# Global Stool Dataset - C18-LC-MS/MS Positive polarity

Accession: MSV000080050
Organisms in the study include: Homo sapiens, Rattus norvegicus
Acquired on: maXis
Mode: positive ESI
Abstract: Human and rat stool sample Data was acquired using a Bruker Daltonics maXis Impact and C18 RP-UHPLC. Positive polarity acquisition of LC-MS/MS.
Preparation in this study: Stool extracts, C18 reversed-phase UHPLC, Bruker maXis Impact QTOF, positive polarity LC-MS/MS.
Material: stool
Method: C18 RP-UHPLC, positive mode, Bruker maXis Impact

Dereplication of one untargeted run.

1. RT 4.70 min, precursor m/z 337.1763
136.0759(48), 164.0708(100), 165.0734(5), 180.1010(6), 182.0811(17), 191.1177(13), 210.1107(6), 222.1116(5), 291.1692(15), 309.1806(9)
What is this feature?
The ion is C17H25N2O5+. Estimated probability 0.98.
Peaks:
309.1806 C16H25N2O4+
291.1692 C16H23N2O3+
222.1116 C12H16NO3+
210.1107 C11H16NO3+
191.1177 C11H15N2O+
182.0811 C9H12NO3+
164.0708 C9H10NO2+
136.0759 C8H10NO+

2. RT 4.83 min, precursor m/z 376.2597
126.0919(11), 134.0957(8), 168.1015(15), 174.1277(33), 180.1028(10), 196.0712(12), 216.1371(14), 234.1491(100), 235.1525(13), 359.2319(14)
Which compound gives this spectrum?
Likely formula C21H33N3O3 ([M+H]+, ion C21H34N3O3+). Estimated probability 0.77.
Peaks:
359.2319 C21H31N2O3+
234.1491 C14H20NO2+
216.1371 C14H18NO+
196.0712 C8H10N3O3+
174.1277 C12H16N+
168.1015 C9H14NO2+
134.0957 C9H12N+
126.0919 C7H12NO+

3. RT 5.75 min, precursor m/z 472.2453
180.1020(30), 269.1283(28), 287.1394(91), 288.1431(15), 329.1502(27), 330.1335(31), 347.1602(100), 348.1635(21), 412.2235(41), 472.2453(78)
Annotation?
Likely formula C25H33N3O6 ([M+H]+, ion C25H34N3O6+). Likely class: Tetrapyrroles and derivatives. Estimated probability 0.91.
Peaks:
472.2453 precursor
412.2235 C23H30N3O4+
347.1602 C18H23N2O5+
330.1335 C18H20NO5+
287.1394 C16H19N2O3+
269.1283 C16H17N2O2+

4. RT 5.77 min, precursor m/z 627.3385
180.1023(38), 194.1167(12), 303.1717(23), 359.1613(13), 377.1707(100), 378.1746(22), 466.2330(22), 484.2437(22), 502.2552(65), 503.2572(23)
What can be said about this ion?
Likely formula C33H46N4O8 ([M+H]+, ion C33H47N4O8+). Likely class: Tetrapyrroles and derivatives. Estimated probability 0.93.
Peaks:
194.1167 C11H16NO2+

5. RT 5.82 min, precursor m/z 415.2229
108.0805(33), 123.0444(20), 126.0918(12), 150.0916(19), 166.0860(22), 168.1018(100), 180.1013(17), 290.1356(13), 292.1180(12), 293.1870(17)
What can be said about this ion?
The ion is C23H31N2O5+. Estimated probability 0.93.
Peaks:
292.1180 C15H18NO5+
290.1356 C16H20NO4+
168.1018 C9H14NO2+
166.0860 C9H12NO2+
150.0916 C9H12NO+
126.0918 C7H12NO+
123.0444 C7H7O2+
108.0805 C7H10N+

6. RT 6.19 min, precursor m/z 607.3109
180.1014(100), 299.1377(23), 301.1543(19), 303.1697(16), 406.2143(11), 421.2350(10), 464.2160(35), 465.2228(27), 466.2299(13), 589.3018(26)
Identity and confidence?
Likely formula C33H42N4O7 ([M+H]+, ion C33H43N4O7+). Likely class: Tetrapyrroles and derivatives. Estimated probability 0.90.
Peaks:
589.3018 C33H41N4O6+
466.2299 C26H32N3O5+
465.2228 C28H33O6+
464.2160 C26H30N3O5+
406.2143 C24H28N3O3+
303.1697 C17H23N2O3+
301.1543 C17H21N2O3+
299.1377 C17H19N2O3+

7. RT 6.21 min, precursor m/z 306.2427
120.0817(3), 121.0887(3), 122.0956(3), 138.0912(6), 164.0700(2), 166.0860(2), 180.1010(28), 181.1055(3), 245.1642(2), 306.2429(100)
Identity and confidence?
Ion formula probably C19H32NO2+. Estimated probability 0.78.
Peaks:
306.2429 precursor
166.0860 C9H12NO2+
164.0700 C9H10NO2+
138.0912 C8H12NO+
122.0956 C8H12N+
120.0817 C8H10N+

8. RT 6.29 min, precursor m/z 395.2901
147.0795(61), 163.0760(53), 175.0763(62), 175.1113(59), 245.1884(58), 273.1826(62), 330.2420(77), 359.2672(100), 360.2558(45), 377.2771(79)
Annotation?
Ion C22H39N2O4+; neutral C22H38N2O4, RDBE 5; structure open.
Peaks:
377.2771 C22H37N2O3+
360.2558 C22H34NO3+
359.2672 C22H35N2O2+
330.2420 C21H32NO2+
273.1826 C13H25N2O4+
245.1884 C17H25O+
175.1113 C12H15O+
175.0763 C11H11O2+
163.0760 C10H11O2+
147.0795 C10H11O+

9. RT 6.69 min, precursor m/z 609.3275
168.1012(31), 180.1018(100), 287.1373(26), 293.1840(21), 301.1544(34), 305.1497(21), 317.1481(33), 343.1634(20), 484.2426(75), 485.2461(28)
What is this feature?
Likely formula C33H44N4O7 ([M+H]+, ion C33H45N4O7+). Likely class: Tetrapyrroles and derivatives. Estimated probability 0.90.
Peaks:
484.2426 C26H34N3O6+
305.1497 C16H21N2O4+
301.1544 C17H21N2O3+
168.1012 C9H14NO2+
Chance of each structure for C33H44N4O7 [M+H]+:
CCC1=C(C)C(Cc2[nH]c(Cc3[nH]c(CC4NC(=O)C(C)=C4CCO)c(C)c3CCC(=O)O)c(CCC(=O)O)c2C)NC1=O (0.13)
something else (0.87)

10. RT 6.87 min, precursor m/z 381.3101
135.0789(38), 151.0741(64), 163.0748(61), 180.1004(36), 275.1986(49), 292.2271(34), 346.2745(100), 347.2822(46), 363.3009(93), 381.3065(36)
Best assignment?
Ion formula probably C22H41N2O3+. Estimated probability 0.55.
Peaks:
381.3065 precursor
363.3009 C22H39N2O2+
346.2745 C22H36NO2+
292.2271 C18H30NO2+
163.0748 C10H11O2+
151.0741 C9H11O2+
135.0789 C9H11O+

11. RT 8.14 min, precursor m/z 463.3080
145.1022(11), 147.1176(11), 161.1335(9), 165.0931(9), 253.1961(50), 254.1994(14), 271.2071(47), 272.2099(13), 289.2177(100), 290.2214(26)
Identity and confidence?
Likely formula C27H42O6 ([M+H]+, ion C27H43O6+). Estimated probability 0.91.
Peaks:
289.2177 C19H29O2+
271.2071 C19H27O+
253.1961 C19H25+
161.1335 C12H17+
147.1176 C11H15+
145.1022 C11H13+

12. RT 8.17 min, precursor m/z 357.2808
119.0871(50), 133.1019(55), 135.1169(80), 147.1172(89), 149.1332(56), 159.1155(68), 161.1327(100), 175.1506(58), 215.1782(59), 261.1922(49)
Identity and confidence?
Ion formula probably C24H37O2+. Likely class: Steroids and steroid derivatives. Estimated probability 0.84.
Peaks:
215.1782 C16H23+
161.1327 C12H17+
159.1155 C12H15+
149.1332 C11H17+
147.1172 C11H15+
135.1169 C10H15+
133.1019 C10H13+

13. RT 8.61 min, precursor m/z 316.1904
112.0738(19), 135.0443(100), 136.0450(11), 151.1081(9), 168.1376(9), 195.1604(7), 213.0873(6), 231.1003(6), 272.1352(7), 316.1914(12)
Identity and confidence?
The ion is C19H26NO3+. Estimated probability 0.95.
Peaks:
316.1914 precursor
231.1003 C14H15O3+
168.1376 C10H18NO+
135.0443 C8H7O2+

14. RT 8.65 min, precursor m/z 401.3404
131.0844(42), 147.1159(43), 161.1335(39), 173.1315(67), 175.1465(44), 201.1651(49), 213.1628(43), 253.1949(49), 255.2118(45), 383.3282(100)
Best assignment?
The ion is C27H45O2+. Likely class: Steroids and steroid derivatives. Estimated probability 0.95.
Peaks:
383.3282 C27H43O+
255.2118 C19H27+
213.1628 C16H21+
201.1651 C15H21+
175.1465 C13H19+
173.1315 C13H17+
161.1335 C12H17+
147.1159 C11H15+
131.0844 C10H11+
Chance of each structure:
24-oxocholesterol (LMST01010133), CC(C)C(=O)CCC(C)C1CCC2C3CC=C4CC(O)CCC4(C)C3CCC12C as [M+H]+ (0.06)
cholest-5-ene-3beta,7alpha,26-triol, CC(CO)CCCC(C)C1CCC2C3C(O)C=C4CC(O)CCC4(C)C3CCC12C as [M+H-H2O]+ (0.05)
CC(CO)CCCC(C)C1CCC2C3=CCC4CC(=O)CCC4(C)C3CCC21C as [M+H]+ (0.04)
something else (0.85)

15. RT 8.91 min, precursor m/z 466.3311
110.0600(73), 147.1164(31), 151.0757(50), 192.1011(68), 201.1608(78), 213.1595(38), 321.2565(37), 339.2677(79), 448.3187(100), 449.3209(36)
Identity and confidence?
The ion is C30H44NO3+. Likely class: Steroids and steroid derivatives. Estimated probability 0.98.
Peaks:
448.3187 C30H42NO2+
339.2677 C24H35O+
321.2565 C24H33+
192.1011 C11H14NO2+
151.0757 C9H11O2+
147.1164 C11H15+
110.0600 C6H8NO+

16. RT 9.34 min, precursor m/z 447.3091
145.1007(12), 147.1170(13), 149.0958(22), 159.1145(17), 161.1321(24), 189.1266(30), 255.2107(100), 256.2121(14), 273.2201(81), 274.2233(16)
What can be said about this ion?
Likely formula C27H42O5 ([M+H]+, ion C27H43O5+). Estimated probability 0.91.
Peaks:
273.2201 C19H29O+
255.2107 C19H27+
189.1266 C13H17O+
161.1321 C12H17+
149.0958 C10H13O+
147.1170 C11H15+
145.1007 C11H13+
Chance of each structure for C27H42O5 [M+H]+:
CC1COC2(OC3CC4C5CCC6CC(O)CCC6(C)C5CCC4(C)C3C2C)C(O)C1=O (0.30)
CC1C2C(CC3C4CCC5CC(O)CCC5(C)C4CCC32C)OC12CCC(C(=O)O)CO2 (in silico) (0.04)
something else (0.66)

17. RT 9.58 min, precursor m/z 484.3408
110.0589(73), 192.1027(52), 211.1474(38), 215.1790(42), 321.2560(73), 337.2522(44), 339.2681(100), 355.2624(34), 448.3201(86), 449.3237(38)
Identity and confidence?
Likely formula C30H45NO4 ([M+H]+, ion C30H46NO4+). Likely class: Steroids and steroid derivatives. Estimated probability 0.95.
Peaks:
448.3201 C30H42NO2+
355.2624 C24H35O2+
339.2681 C24H35O+
337.2522 C24H33O+
321.2560 C24H33+
215.1790 C16H23+
211.1474 C16H19+
192.1027 C11H14NO2+
110.0589 C6H8NO+
Chance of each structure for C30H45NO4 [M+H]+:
CC(CCC(=O)Nc1ccccc1O)C1CCC2C3CCC4CC(O)CCC4(C)C3CC(O)C12C (in silico) (0.13)
something else (0.87)

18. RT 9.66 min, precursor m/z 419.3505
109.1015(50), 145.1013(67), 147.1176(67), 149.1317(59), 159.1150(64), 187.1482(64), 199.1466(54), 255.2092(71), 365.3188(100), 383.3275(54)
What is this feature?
The ion is C27H47O3+. Likely class: Steroids and steroid derivatives. Estimated probability 1.00.
Peaks:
383.3275 C27H43O+
365.3188 C27H41+
199.1466 C15H19+
187.1482 C14H19+
149.1317 C11H17+
147.1176 C11H15+
145.1013 C11H13+
109.1015 C8H13+
Chance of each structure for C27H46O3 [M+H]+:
7alpha,25-dihydroxycholesterol, CC(CCCC(C)(C)O)C1CCC2C3C(O)C=C4CC(O)CCC4(C)C3CCC12C (0.19)
24,26-dihydroxycholesterol, CC(CO)C(O)CCC(C)C1CCC2C3CC=C4CC(O)CCC4(C)C3CCC12C (0.06)
24S,25-dihydroxycholesterol, CC(CCC(O)C(C)(C)O)C1CCC2C3CC=C4CC(O)CCC4(C)C3CCC12C (0.05)
CC(C)C(O)CCC(C)(O)C1CCC2C3CC=C4CC(O)CCC4(C)C3CCC21C (0.05)
7alpha,24-dihydroxy-5beta-cholestan-3-one, CC(C)C(O)CCC(C)C1CCC2C3C(O)CC4CC(=O)CCC4(C)C3CCC12C (0.05)
something else (0.60)

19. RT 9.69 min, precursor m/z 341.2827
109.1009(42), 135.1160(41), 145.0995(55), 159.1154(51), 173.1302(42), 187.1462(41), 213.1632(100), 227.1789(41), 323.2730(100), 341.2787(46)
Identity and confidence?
The ion is C24H37O+. Likely class: Steroids and steroid derivatives. Estimated probability 1.00.
Peaks:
323.2730 C24H35+
227.1789 C17H23+
213.1632 C16H21+
187.1462 C14H19+
159.1154 C12H15+
145.0995 C11H13+
135.1160 C10H15+
109.1009 C8H13+

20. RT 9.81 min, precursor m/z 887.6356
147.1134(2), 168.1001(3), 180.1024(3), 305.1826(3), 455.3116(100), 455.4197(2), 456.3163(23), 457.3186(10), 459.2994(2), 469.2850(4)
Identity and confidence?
The ion is C54H88NaO8+. Estimated probability 0.91.

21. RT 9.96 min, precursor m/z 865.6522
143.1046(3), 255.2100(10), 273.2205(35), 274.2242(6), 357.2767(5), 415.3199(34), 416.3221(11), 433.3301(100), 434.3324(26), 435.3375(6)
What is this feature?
The ion is C54H89O8+. Estimated probability 0.92.
Peaks:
433.3301 C27H45O4+
415.3199 C27H43O3+
357.2767 C24H37O2+
273.2205 C19H29O+
255.2100 C19H27+

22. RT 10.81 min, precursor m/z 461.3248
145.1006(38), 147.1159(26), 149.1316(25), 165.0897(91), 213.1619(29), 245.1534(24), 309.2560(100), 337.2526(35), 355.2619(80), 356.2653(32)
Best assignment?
Likely formula C28H44O5 ([M+H]+, ion C28H45O5+). Likely class: Steroids and steroid derivatives. Estimated probability 0.80.
Peaks:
355.2619 C24H35O2+
309.2560 C23H33+
245.1534 C16H21O2+
213.1619 C16H21+
165.0897 C10H13O2+
149.1316 C11H17+
147.1159 C11H15+
145.1006 C11H13+
Chance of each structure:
CC(CCC(=O)OCCOCCO)C1CCC2C3CCC4CC(O)CCC4(C)C3CC(=O)C12C as [M+H-H2O]+ (in silico) (0.12)
CCOC(=O)C1CCC2(C)C(CCC3C2CC(=O)C2(C)C(C(C)CCC(=O)OC)CCC32)C1 as [M+H]+ (0.10)
CC(CCC(=O)OCC=CCO)C1CCC2C3CCC4CC(O)CCC4(C)C3CC(=O)C12C as [M+H]+ (0.09)
CCOC(=O)CCC(C)C1CCC2C3CCC4CC(OC(C)=O)CCC4(C)C3CC(=O)C12C as [M+H]+ (0.03)
something else (0.66)

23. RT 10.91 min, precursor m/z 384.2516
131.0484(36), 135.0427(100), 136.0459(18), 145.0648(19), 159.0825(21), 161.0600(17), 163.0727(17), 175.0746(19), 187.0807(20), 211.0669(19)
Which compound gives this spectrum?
The ion is C24H34NO3+. Likely class: Benzodioxoles. Estimated probability 0.93.
Peaks:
175.0746 C11H11O2+
161.0600 C10H9O2+
145.0648 C10H9O+
135.0427 C8H7O2+
131.0484 C9H7O+

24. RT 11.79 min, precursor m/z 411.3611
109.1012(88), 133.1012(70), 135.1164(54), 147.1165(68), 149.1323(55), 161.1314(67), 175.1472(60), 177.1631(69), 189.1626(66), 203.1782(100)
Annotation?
Level 3: related to the [M+H-2H2O]+ ion of 5beta-Cholestane-3alpha,7alpha,26-triol, CC(CO)CCCC(C)C1CCC2C3C(O)CC4CC(O)CCC4(C)C3CCC12C, with +C2H2 (+26.0157 Da). Ion formula C29H47O+. Likely change: C2H2 more (two carbons and a double bond). The link is tentative.
Peaks:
203.1782 C15H23+
189.1626 C14H21+
177.1631 C13H21+
175.1472 C13H19+
161.1314 C12H17+
149.1323 C11H17+
147.1165 C11H15+
135.1164 C10H15+
133.1012 C10H13+
109.1012 C8H13+

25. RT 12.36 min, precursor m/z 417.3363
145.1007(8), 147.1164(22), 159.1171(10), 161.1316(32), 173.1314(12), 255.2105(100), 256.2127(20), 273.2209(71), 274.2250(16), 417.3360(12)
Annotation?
[M+H]+ of C27H44O3. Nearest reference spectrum Tigogenin, C12CCC3C(CCC4(C)C3CC3OC5(CCC(C)CO5)C(C)C34)C1(C)CCC(O)C2; the fit is partial, so an isomer is as likely. (Prenol lipids).
Peaks:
417.3360 precursor
273.2209 C19H29O+
255.2105 C19H27+
173.1314 C13H17+
161.1316 C12H17+
159.1171 C12H15+
147.1164 C11H15+
145.1007 C11H13+
